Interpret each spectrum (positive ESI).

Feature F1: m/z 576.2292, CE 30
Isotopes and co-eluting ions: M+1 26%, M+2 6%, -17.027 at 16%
95.0856=423(C7H11+)  109.0285=230(C6H5O2+)  113.0597=134(C6H9O2+)  123.0805=303(C8H11O+)  127.0390=537(C6H7O3+)
135.1169=152(C10H15+)  149.0961=290(C10H13O+)  161.1326=149(C12H17+)  189.1275=240(C13H17O+)  207.1381=999(C13H19O2+)
213.0394=177(C9H9O6+)  231.0502=209(C9H11O7+)  317.0503=160(C12H13O10+)  335.0608=184(C12H15O11+)
ID: Likely formula C25H34O14 ([M+NH4]+, ion C25H38NO14+). RT 433 s.

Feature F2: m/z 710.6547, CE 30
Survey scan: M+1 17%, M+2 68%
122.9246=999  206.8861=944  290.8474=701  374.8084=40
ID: No confident match or formula. RT 418 s.

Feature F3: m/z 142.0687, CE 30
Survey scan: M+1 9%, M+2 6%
55.0546=41(C4H7+ (C3H5NS lost))  61.0109=704(C2H5S+ (C5H7N lost))  67.0545=234(C5H7+ (C2H5NS lost))  94.0652=570(C6H8N+ (CH4S lost))  95.0733=80
96.0808=792(C6H10N+ (CH2S lost))  127.0447=24  142.0686=999(C7H12NS+ precursor)
ID: Composition C7H12NS+; not identified further. RT 451 s.

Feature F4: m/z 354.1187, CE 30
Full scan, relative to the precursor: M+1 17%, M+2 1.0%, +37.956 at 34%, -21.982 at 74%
119.0492=70(C8H7O+)  147.0440=101(C9H7O2+)  175.0391=469(C10H7O3+ (C6H13NO5 lost))  207.0653=999(C11H11O4+ (C5H9NO4 lost))  218.1541=33
236.1645=46  282.1525=30  300.1627=55
ID: Composition C16H20NO8+; not identified further. RT 428 s.

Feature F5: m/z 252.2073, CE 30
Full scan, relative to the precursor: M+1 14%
63.0489=10  72.0809=202(C4H10N+ (C10H16N2O lost))  126.1278=58(C8H16N+ (C6H10N2O lost))  164.1074=9  181.1336=296(C10H17N2O+ (C4H9N lost))
252.2071=999(C14H26N3O+ precursor)
ID: Likely formula C14H25N3O ([M+H]+, ion C14H26N3O+). RT 431 s.

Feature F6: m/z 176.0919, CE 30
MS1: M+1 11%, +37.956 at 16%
70.0653=592(C4H8N+ (C3H6O4 lost))  71.0493=294(C4H7O+ (C3H7NO3 lost))  88.0758=361(C4H10NO+ (C3H4O3 lost))  116.0709=33  117.0547=52(C5H9O3+ (C2H5NO lost))
130.0864=999(C6H12NO2+ (CH2O2 lost))  132.0212=190  134.0813=314(C5H12NO3+ (C2H2O lost))  176.0919=134(C7H14NO4+ precursor)
ID: Likely formula C7H13NO4 ([M+H]+, ion C7H14NO4+). RT 435 s.
Structure candidates for C7H13NO4 [M+H]+, most likely first: 5-acetamido-2-hydroxypentanoic acid, CC(=O)NCCCC(O)C(=O)O: 0.11; 2-acetamido-5-hydroxypentanoic acid, CC(=O)NC(CCCO)C(=O)O (in silico): 0.07; other: 0.82

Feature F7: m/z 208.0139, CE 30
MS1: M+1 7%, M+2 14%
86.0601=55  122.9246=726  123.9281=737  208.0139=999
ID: Unknown. RT 412 s.

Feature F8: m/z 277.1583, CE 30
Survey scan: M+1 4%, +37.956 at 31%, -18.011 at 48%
76.0393=51(C2H6NO2+)  116.0580=85  129.0661=68(C5H9N2O2+ (C7H16OS lost))  189.0946=135(C9H17O2S+ (C3H8N2O lost))  195.1495=58(C11H19N2O+ (CH6O2S lost))
202.1264=198(C10H20NOS+ (C2H5NO2 lost))  203.1101=775(C10H19O2S+ (C2H6N2O lost))  203.1316=30  213.1596=760(C11H21N2O2+ (CH4OS lost))  232.1364=78(C11H22NO2S+ (CH3NO lost))
259.1469=132(C12H23N2O2S+ (H2O lost))  260.1329=112  277.1581=999(C12H25N2O3S+ precursor)
ID: Likely formula C12H24N2O3S ([M+H]+, ion C12H25N2O3S+). Class: Carboxylic acids and derivatives. RT 428 s.

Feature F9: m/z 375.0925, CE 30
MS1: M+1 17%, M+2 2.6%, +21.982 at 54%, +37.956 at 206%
85.0285=37  127.0390=999(C6H7O3+)
ID: Likely formula C15H18O11 ([M+H]+, ion C15H19O11+). RT 443 s.
Structure candidates for C15H18O11 [M+H]+, most likely first: Cc1occc(=O)c1OC1OC(COC(=O)CC(=O)O)C(O)C(O)C1O (in silico): 0.20; other: 0.80

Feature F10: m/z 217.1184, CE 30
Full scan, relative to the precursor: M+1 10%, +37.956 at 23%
72.0809=50(C4H10N+ (C5H7NO4 lost))  88.0758=36  126.0915=63(C7H12NO+ (C2H5NO3 lost))  130.0500=353(C5H8NO3+ (C4H9NO lost))  143.9995=35
154.0863=999(C8H12NO2+ (CH5NO2 lost))  171.1129=95(C8H15N2O2+ (CH2O2 lost))  200.0919=506(C9H14NO4+ (NH3 lost))  217.1186=159(C9H17N2O4+ precursor)
ID: Likely formula C9H16N2O4 ([M+H]+, ion C9H17N2O4+). RT 435 s.
Structure candidates for C9H16N2O4 [M+H]+, most likely first: CC(=O)C(C)NC(CCC(N)=O)C(=O)O (in silico): 0.15; 5-amino-2-morpholin-4-yl-5-oxopentanoic acid, NC(=O)CCC(C(=O)O)N1CCOCC1: 0.13; other: 0.72

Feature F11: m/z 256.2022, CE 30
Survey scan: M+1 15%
72.0809=999(C4H10N+ (C9H16N2O2 lost))  114.0551=42(C5H8NO2+ (C8H18N2 lost))  168.1020=116(C9H14NO2+ (C4H12N2 lost))  185.1288=99(C9H17N2O2+ (C4H9N lost))  239.1756=891(C13H23N2O2+ (NH3 lost))
256.2021=703(C13H26N3O2+ precursor)
ID: Likely formula C13H25N3O2 ([M+H]+, ion C13H26N3O2+). RT 434 s.

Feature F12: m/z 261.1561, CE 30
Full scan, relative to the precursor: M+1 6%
60.0559=89  72.0809=39(C4H10N+ (C6H11N3O4 lost))  97.0762=17(C5H9N2+ (C5H12N2O4 lost))  114.1027=172(C5H12N3+ (C5H9NO4 lost))  128.0707=56(C6H10NO2+ (C4H11N3O2 lost))
154.0978=10  174.1127=44(C8H16NO3+ (C2H5N3O lost))  202.1075=269(C9H16NO4+ (CH5N3 lost))  226.1190=17(C10H16N3O3+ (H2O + NH3 lost))  244.1293=73(C10H18N3O4+ (NH3 lost))
261.1559=999(C10H21N4O4+ precursor)
ID: Likely formula C10H20N4O4 ([M+H]+, ion C10H21N4O4+). RT 423 s.
Structure candidates for C10H20N4O4 [M+H]+, most likely first: N=C(N)NCCCCNC(CCC(=O)O)C(=O)O: 0.24; other: 0.76

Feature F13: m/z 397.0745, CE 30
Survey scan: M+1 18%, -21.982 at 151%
149.0210=234(C6H6NaO3+)  167.0319=11  177.0546=39(C10H9O3+)  185.0423=22(C6H10NaO5+)  219.0661=10
227.0531=30(C8H12NaO6+ (C7H6O5 lost))  251.0911=33(C13H15O5+ (C2H3NaO6 lost))  271.0427=63(C9H12NaO8+ (C6H6O3 lost))  311.0738=117(C12H16NaO8+ (C3H2O3 lost))  353.0845=311(C14H18NaO9+ (CO2 lost))
397.0743=999(C15H18NaO11+ precursor)
ID: Likely formula C15H18O11 ([M+Na]+, ion C15H18NaO11+). RT 444 s.
Structure candidates for C15H18O11 [M+Na]+, most likely first: Cc1occc(=O)c1OC1OC(COC(=O)CC(=O)O)C(O)C(O)C1O (in silico): 0.17; Cc1cc(OC2OC(COC(=O)CC(=O)O)C(O)C(O)C2O)cc(=O)o1 (in silico): 0.03; other: 0.80

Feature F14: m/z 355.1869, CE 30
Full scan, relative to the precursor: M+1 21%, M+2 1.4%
83.0604=215(C4H7N2+)  84.0445=332(C4H6NO+)  101.0711=247(C4H9N2O+)  107.0856=573(C8H11+)  129.0659=954(C5H9N2O2+)
130.0500=690(C5H8NO3+)  145.1014=192(C11H13+)  147.0765=692(C5H11N2O3+)  163.1118=788(C11H15O+ (C6H12N2O5 lost))  191.1068=999(C12H15O2+ (C5H12N2O4 lost))
208.1333=191(C12H18NO2+ (C5H9NO4 lost))  226.1440=736(C12H20NO3+ (C5H7NO3 lost))  337.1762=240(C17H25N2O5+ (H2O lost))  355.1872=276(C17H27N2O6+ precursor)
ID: Likely formula C17H26N2O6 ([M+H]+, ion C17H27N2O6+). RT 402 s.

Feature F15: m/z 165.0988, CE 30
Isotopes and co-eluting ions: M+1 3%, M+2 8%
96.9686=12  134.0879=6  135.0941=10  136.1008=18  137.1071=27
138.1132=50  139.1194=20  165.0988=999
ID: Unassigned. RT 420 s.

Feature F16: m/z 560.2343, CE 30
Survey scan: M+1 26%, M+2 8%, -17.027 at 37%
69.0337=50(C4H5O+)  107.0856=129(C8H11+)  109.0284=83(C6H5O2+)  109.0649=46(C7H9O+)  121.1008=56(C9H13+)
127.0391=165(C6H7O3+)  133.1012=944(C10H13+)  135.0804=61(C9H11O+)  137.0961=501(C9H13O+)  149.1325=99(C11H17+)
173.1324=82(C13H17+)  191.1430=999(C13H19O+)  209.1540=59(C13H21O2+)  231.0489=46
ID: Likely formula C25H34O13 ([M+NH4]+, ion C25H38NO13+). RT 407 s.
Structure candidates for C25H34O13 [M+NH4]+, most likely first: CC1=CC(=O)CC(C)(C)C1C=CC(C)OC1OC(COC(=O)CC(=O)O)C(O)C(OC(=O)CC(=O)O)C1O (in silico): 0.11; other: 0.89

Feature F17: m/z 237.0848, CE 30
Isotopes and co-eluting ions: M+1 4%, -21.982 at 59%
138.0526=17(C5H9NNaO2+ (C4H5NO2 lost))  140.0319=323(C4H7NNaO3+ (C5H7NO lost))  154.0266=13  213.0815=14  237.0847=999(C9H14N2NaO4+ precursor)
ID: Likely formula C9H14N2O4 ([M+Na]+, ion C9H14N2NaO4+). RT 445 s.
Structure candidates for C9H14N2O4 [M+Na]+, most likely first: 1-(2-acetamidoacetyl)pyrrolidine-2-carboxylic acid, CC(=O)NCC(=O)N1CCCC1C(=O)O: 0.46; CC(NC=O)C(=O)N1CCCC1C(=O)O (in silico): 0.03; other: 0.51

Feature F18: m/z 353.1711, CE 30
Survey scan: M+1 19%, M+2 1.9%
84.0445=468(C4H6NO+)  98.0601=273(C5H8NO+)  101.0711=135(C4H9N2O+)  129.0659=350(C5H9N2O2+)  130.0499=490(C5H8NO3+)
133.1012=198(C10H13+)  147.0765=295(C5H11N2O3+)  161.0962=999(C11H13O+ (C6H12N2O5 lost))  181.0972=492(C9H13N2O2+ (C8H12O4 lost))  189.0911=317(C12H13O2+ (C5H12N2O4 lost))
206.1177=277(C12H16NO2+ (C5H9NO4 lost))  209.0923=141(C10H13N2O3+ (C7H12O3 lost))  224.1281=201(C12H18NO3+ (C5H7NO3 lost))  335.1602=168(C17H23N2O5+ (H2O lost))
ID: Likely formula C17H24N2O6 ([M+H]+, ion C17H25N2O6+). RT 451 s.

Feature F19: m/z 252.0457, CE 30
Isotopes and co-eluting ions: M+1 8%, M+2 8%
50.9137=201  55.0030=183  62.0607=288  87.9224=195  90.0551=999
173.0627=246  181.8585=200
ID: Not annotated. RT 427 s.

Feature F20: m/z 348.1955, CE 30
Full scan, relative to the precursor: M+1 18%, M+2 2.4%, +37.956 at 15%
84.0445=83(C4H6NO+)  130.0500=160(C5H8NO3+)  147.0765=86(C5H11N2O3+)  156.1385=52(C9H18NO+ (C6H12N2O3S lost))  187.0951=44
200.1032=81(C8H14N3O3+ (C7H16OS lost))  202.1263=139(C10H20NOS+ (C5H10N2O3 lost))  203.1102=379(C10H19O2S+ (C5H11N3O2 lost))  220.1368=210(C10H22NO2S+ (C5H8N2O2 lost))  267.1705=174(C14H23N2O3+ (CH7NOS lost))
284.1970=587(C14H26N3O3+ (CH4OS lost))  330.1845=99(C15H28N3O3S+ (H2O lost))  331.1686=126(C15H27N2O4S+ (NH3 lost))  348.1954=999(C15H30N3O4S+ precursor)
ID: Likely formula C15H29N3O4S ([M+H]+, ion C15H30N3O4S+). RT 441 s.

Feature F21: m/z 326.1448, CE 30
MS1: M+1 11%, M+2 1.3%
69.0337=112(C4H5O+)  81.0336=51(C5H5O+)  85.0285=666(C4H5O2+)  87.0078=203(C3H3O3+)  97.0285=204(C5H5O2+)
99.0441=68(C5H7O2+)  105.0183=999(C3H5O4+)  109.0285=170(C6H5O2+)  127.0391=702(C6H7O3+ (C6H17NO6 lost))  145.0496=368(C6H9O4+ (C6H15NO5 lost))
159.0291=92(C6H7O5+ (C6H17NO4 lost))  189.0398=41  231.0502=256(C9H11O7+ (C3H13NO2 lost))  249.0607=126(C9H13O8+ (C3H11NO lost))
ID: Likely formula C12H20O9 ([M+NH4]+, ion C12H24NO9+). RT 430 s.
Structure candidates for C12H20O9 [M+NH4]+, most likely first: CC(C)OC1OC(COC(=O)CC(=O)O)C(O)C(O)C1O (in silico): 0.15; CCCOC1OC(COC(=O)CC(=O)O)C(O)C(O)C1O (in silico): 0.07; other: 0.78

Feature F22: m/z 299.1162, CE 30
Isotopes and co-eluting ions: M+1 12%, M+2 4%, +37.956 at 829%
55.0546=101(C4H7+)  73.0649=457(C4H9O+)  119.0527=151(C5H11OS+ (C6H12O6 lost))  137.0632=999(C5H13O2S+ (C6H10O5 lost))
ID: Likely formula C11H22O7S ([M+H]+, ion C11H23O7S+). RT 408 s.

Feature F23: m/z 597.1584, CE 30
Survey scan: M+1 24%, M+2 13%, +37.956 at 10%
213.1357=34  224.0787=6  509.1784=30(C23H34KO10+ (C2O4 lost))  511.1569=6(C22H32KO11+ (C3H2O3 lost))  553.1686=83(C24H34KO12+ (CO2 lost))
597.1582=999(C25H34KO14+ precursor)
ID: Likely formula C25H34O14 ([M+K]+, ion C25H34KO14+). This ion alone may not settle the call. RT 433 s.

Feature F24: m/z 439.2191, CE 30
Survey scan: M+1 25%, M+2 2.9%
114.1027=154(C5H12N3+)  115.0867=34(C5H11N2O+)  131.1293=37(C5H15N4+)  147.0442=608(C9H7O2+)  217.1340=39(C13H17N2O+)
218.1177=54(C13H16NO2+)  260.1396=123(C14H18N3O2+ (C6H13NO5 lost))  277.1662=143(C14H21N4O2+ (C6H10O5 lost))  439.2188=999(C20H31N4O7+ precursor)
ID: Likely formula C20H30N4O7 ([M+H]+, ion C20H31N4O7+). RT 438 s.
Structure candidates for C20H30N4O7 [M+H]+, most likely first: N=C(N)NCCCCNC(=O)C=Cc1ccc(OC2OC(CO)C(O)C(O)C2O)cc1 (in silico): 0.21; other: 0.79

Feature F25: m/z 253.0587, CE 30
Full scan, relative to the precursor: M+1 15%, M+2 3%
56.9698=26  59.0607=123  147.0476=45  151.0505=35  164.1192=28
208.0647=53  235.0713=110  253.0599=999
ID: No confident match or formula. RT 447 s.

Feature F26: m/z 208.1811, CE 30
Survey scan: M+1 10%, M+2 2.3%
70.0653=999(C4H8N+ (C8H14N2 lost))  72.0809=779(C4H10N+ (C8H12N2 lost))  84.0809=225(C5H10N+ (C7H12N2 lost))  86.0600=66  94.0652=117(C6H8N+ (C6H14N2 lost))
96.0809=159(C6H10N+ (C6H12N2 lost))  110.0966=122(C7H12N+ (C5H10N2 lost))  120.0809=432(C8H10N+ (C4H12N2 lost))  122.0964=85(C8H12N+ (C4H10N2 lost))  137.1076=105(C8H13N2+ (C4H9N lost))
139.1231=404(C8H15N2+ (C4H7N lost))  176.0425=94  191.1544=409(C12H19N2+ (NH3 lost))  208.1810=834(C12H22N3+ precursor)
ID: Composition C12H22N3+; not identified further. RT 429 s.

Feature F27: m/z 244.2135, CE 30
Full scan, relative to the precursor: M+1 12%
61.0507=10  72.0809=89(C4H10N+ (C7H16N4O lost))  86.0965=182(C5H12N+ (C6H14N4O lost))  89.1075=6  114.1027=117(C5H12N3+ (C6H14N2O lost))
131.1292=13(C5H15N4+ (C6H11NO lost))  156.1133=121(C7H14N3O+ (C4H12N2 lost))  184.1803=6  185.1649=17(C10H21N2O+ (CH5N3 lost))  202.1919=19(C10H24N3O+ (CH2N2 lost))
210.1603=8  226.0700=9  227.1868=80(C11H23N4O+ (NH3 lost))  244.2133=999(C11H26N5O+ precursor)
ID: Likely formula C11H25N5O ([M+H]+, ion C11H26N5O+). Class: Carboxylic acids and derivatives. RT 441 s.

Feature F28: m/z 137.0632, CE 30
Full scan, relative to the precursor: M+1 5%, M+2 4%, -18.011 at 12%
55.0546=970(C4H7+ (CH6O2S lost))  65.0059=35  73.0649=999(C4H9O+ (CH4OS lost))  119.0524=230(C5H11OS+ (H2O lost))  137.0633=89(C5H13O2S+ precursor)
ID: Likely formula C5H12O2S ([M+H]+, ion C5H13O2S+). RT 409 s.

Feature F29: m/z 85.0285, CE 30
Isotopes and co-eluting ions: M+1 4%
55.0182=125(C3H3O+ (CH2O lost))  57.0338=325(C3H5O+ (CO lost))  57.0702=23  62.9041=10  67.0543=53
68.0491=10  85.0285=999(C4H5O2+ precursor)
ID: Composition C4H5O2+; not identified further. May be an in-source fragment. RT 446 s.

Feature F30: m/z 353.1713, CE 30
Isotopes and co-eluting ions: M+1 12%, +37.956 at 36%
84.0445=540(C4H6NO+)  98.0602=300(C5H8NO+)  105.0701=167(C8H9+)  116.0706=138(C5H10NO2+)  129.0659=240(C5H9N2O2+)
130.0500=450(C5H8NO3+)  133.1013=185(C10H13+)  147.0765=196(C5H11N2O3+)  161.0962=999(C11H13O+ (C6H12N2O5 lost))  181.0973=705(C9H13N2O2+ (C8H12O4 lost))
189.0915=272(C12H13O2+ (C5H12N2O4 lost))  206.1179=323(C12H16NO2+ (C5H9NO4 lost))  209.0927=199(C10H13N2O3+ (C7H12O3 lost))  335.1603=162(C17H23N2O5+ (H2O lost))
ID: Likely formula C17H24N2O6 ([M+H]+, ion C17H25N2O6+). Class: Carboxylic acids and derivatives. RT 424 s.

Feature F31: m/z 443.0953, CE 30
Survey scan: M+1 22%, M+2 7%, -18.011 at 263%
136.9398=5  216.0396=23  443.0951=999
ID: Likely formula C17H24O11 ([M+K]+, ion C17H24KO11+). This ion alone may not settle the call. RT 445 s.

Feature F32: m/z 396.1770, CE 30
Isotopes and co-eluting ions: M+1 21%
146.0602=43(C9H8NO+)  217.0974=63(C12H13N2O2+ (C6H13NO5 lost))  234.1240=999(C12H16N3O2+ (C6H10O5 lost))  396.1766=599(C18H26N3O7+ precursor)
ID: Likely formula C18H25N3O7 ([M+H]+, ion C18H26N3O7+). RT 431 s.

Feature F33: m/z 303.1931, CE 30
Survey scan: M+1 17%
72.0809=157(C4H10N+)  97.0760=80(C5H9N2+)  114.1027=558(C5H12N3+ (C10H11N3O lost))  131.1292=74(C5H15N4+ (C10H8N2O lost))  199.1220=18
244.1447=359(C14H18N3O+ (CH5N3 lost))  286.1663=170(C15H20N5O+ (NH3 lost))  303.1930=999(C15H23N6O+ precursor)
ID: Likely formula C15H22N6O ([M+H]+, ion C15H23N6O+). RT 435 s.

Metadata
Organism: Arabidopsis thaliana
MS platform: Thermo Q Exactive HF hybrid Orbitrap
Material: plant tissue
Method: HILIC amide, positive mode
Project: Arabidopsis Nit1 knockout metabolomics
